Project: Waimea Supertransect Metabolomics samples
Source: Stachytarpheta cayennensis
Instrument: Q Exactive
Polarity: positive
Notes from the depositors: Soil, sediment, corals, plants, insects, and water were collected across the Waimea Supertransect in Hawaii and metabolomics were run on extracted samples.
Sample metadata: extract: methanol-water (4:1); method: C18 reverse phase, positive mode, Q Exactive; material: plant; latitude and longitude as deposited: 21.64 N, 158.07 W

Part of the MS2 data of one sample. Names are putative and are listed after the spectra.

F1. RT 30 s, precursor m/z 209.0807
>30% | 84.9602 149.0596 [C9H9O2+ (C2H4O2 lost)] 162.9937 177.0545 [C10H9O3+ (CH4O lost)]
10-30% | 93.0703 [C7H9+] 121.0648 [C8H9O+ (C3H4O3 lost)] 131.0491 [C9H7O+ (C2H6O3 lost)] 135.0441 [C8H7O2+ (C3H6O2 lost)] 144.9831 159.0252 159.0440 [C10H7O2+ (CH6O2 lost)] 191.0701 [C11H11O3+ (H2O lost)] 195.0652 [C10H11O4+ (CH2 lost)] 209.0812 [precursor]
<10% | 91.0546 [C7H7+] 95.0497 107.0492 [C7H7O+] 125.9864 126.9901 133.0648 134.0364 134.9993 141.0143 143.9968 168.0248 186.0100 186.0356 190.9514
F2. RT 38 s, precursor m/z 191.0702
>30% | 159.0439 [C10H7O2+ (CH4O lost)] 191.0701 [precursor]
10-30% | 131.0491 [C9H7O+ (C2H4O2 lost)]
<10% | 77.0391 79.0548 91.0547 95.0495 103.0545 [C8H7+ (C3H4O3 lost)] 105.9350 119.0856 [C9H11+ (C2O3 lost)] 128.9508 132.0570 135.0804
F3. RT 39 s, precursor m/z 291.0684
>30% | 129.0159 [C3H6NaO4+] 185.0419 [C6H10NaO5+] 291.0683 [precursor]
<10% | 85.0289 [C4H5O2+] 127.0390 132.1016 159.0278 160.0968
F4. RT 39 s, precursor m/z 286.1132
>30% | 85.0289 [C4H5O2+] 127.0390 [C6H7O3+] 145.0494 [C6H9O4+] 163.0600 [C6H11O5+]
<10% | 81.0341 87.0446 91.0394 [C3H7O3+] 97.0288 [C5H5O2+] 99.0444 109.0287 [C6H5O2+] 162.0760 180.0865 228.0273
F5. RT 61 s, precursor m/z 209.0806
>30% | 149.0596 [C9H9O2+ (C2H4O2 lost)] 177.0544 [C10H9O3+ (CH4O lost)]
10-30% | 84.9602 93.0703 [C7H9+] 121.0648 [C8H9O+ (C3H4O3 lost)] 131.0490 [C9H7O+ (C2H6O3 lost)] 135.0439 [C8H7O2+ (C3H6O2 lost)] 159.0438 [C10H7O2+ (CH6O2 lost)] 191.0701 [C11H11O3+ (H2O lost)] 195.0650 [C10H11O4+ (CH2 lost)] 209.0805 [precursor]
<10% | 85.9635 91.0546 [C7H7+] 95.0496 [C6H7O+] 103.0543 105.0704 107.0495 [C7H7O+] 125.9863 126.9897 133.0648 134.0363 143.9970 145.0170 163.0751
F6. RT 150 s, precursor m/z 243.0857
>30% | 137.0596 [C8H9O2+] 165.0548 [C9H9O3+ (C2H6O3 lost)] 179.0702 [C10H11O3+ (CH2O2 + H2O lost)] 225.0752 [C11H13O5+ (H2O lost)] 243.0857 [precursor]
10-30% | 115.0393 [C5H7O3+] 145.9662 149.9608 161.9612 193.0498 [C10H9O4+ (CH6O2 lost)] 211.0592 [C10H11O5+ (CH4O lost)] 225.1708
<10% | 83.0497 [C5H7O+] 89.9403 90.9481 91.0547 [C7H7+] 95.0495 [C6H7O+] 109.0287 [C6H5O2+] 109.0650 [C7H9O+] 111.0445 [C6H7O2+] 121.0287 [C7H5O2+] 141.0547 [C7H9O3+] 147.0440 [C9H7O2+ (C2H8O4 lost)] 147.0811 [C10H11O+ (CH4O5 lost)] 165.0914 [C10H13O2+ (CH2O4 lost)] 173.9612 187.9405 207.0659 [C11H11O4+ (2 H2O lost)]
F7. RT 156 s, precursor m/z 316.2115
>30% | 102.0917 [C5H12NO+] 316.2115 [precursor]
10-30% | 123.1170 [C9H15+]
<10% | 81.0704 [C6H9+] 84.0813 [C5H10N+] 115.0391 [C5H7O3+] 128.1072
F8. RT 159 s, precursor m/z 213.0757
>30% | 135.0440 [C8H7O2+ (C2H6O3 lost)] 163.0388 [C9H7O3+ (CH6O2 lost)] 195.0651 [C10H11O4+ (H2O lost)] 213.0755 [precursor]
10-30% | 107.0495 [C7H7O+] 109.0287 [C6H5O2+] 111.0443 [C6H7O2+] 125.0598 [C7H9O2+ (C3H4O3 lost)] 139.0389 [C7H7O3+ (C3H6O2 lost)] 153.0545 [C8H9O3+ (C2H4O2 lost)] 181.0494 [C9H9O4+ (CH4O lost)]
<10% | 79.0548 [C6H7+] 83.0496 [C5H7O+] 84.9601 95.0494 97.0651 [C6H9O+] 109.0651 136.0515 167.0702 [C9H11O3+ (CH2O2 lost)]

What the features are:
F1 (209.0807): Composition C11H13O4+; not identified further.
F2 (191.0702): Composition C11H11O3+; not identified further.
F3 (291.0684): Ion C9H16NaO9+, likely [M+Na]+ of C9H16O9; structure open.
Ranked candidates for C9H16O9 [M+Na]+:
  2-(beta-mannosyl)-glyceric acid, O=C(O)C(CO)OC1OC(CO)C(O)C(O)C1O, p=0.16
  beta-mannosylglycerate, O=C(OC1OC(CO)C(O)C(O)C1O)C(O)CO, p=0.04
  none of these, p=0.80
F4 (286.1132): Ion C9H20NO9+, likely [M+NH4]+ of C9H16O9; structure open.
F5 (209.0806): Composition C11H13O4+; not identified further.
F6 (243.0857): Ion C11H15O6+, likely [M+H]+ of C11H14O6; structure open.
Ranked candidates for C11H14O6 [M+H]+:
  COC(=O)C1=COC2OCC3(O)C(O)CC1C23, p=0.36
  COC(=O)C1=COC(O)C2C1C(O)C1OC12C, p=0.12
  COC1OC=C2C(=O)OC3C2C1C(C)(O)C3O, p=0.06
  COC(=O)C1=COC(O)C2C(C)OC(=O)CC12, p=0.05
  none of these, p=0.41
F7 (316.2115): Ion C16H30NO5+, likely [M+H]+ of C16H29NO5; structure open. Class: Fatty Acyls.
Ranked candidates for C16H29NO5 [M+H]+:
  COC(=O)CCC(=O)OCCN1C(C)(C)CC(O)CC1(C)C, p=0.11
  CC1(C)CC(OC(=O)CCCC(=O)O)CC(C)(C)N1CCO (in silico), p=0.03
  COC(=O)CCC(=O)OC1CC(C)(C)N(CCO)C(C)(C)C1 (in silico), p=0.03
  none of these, p=0.83
F8 (213.0757): Composition C10H13O5+; not identified further.
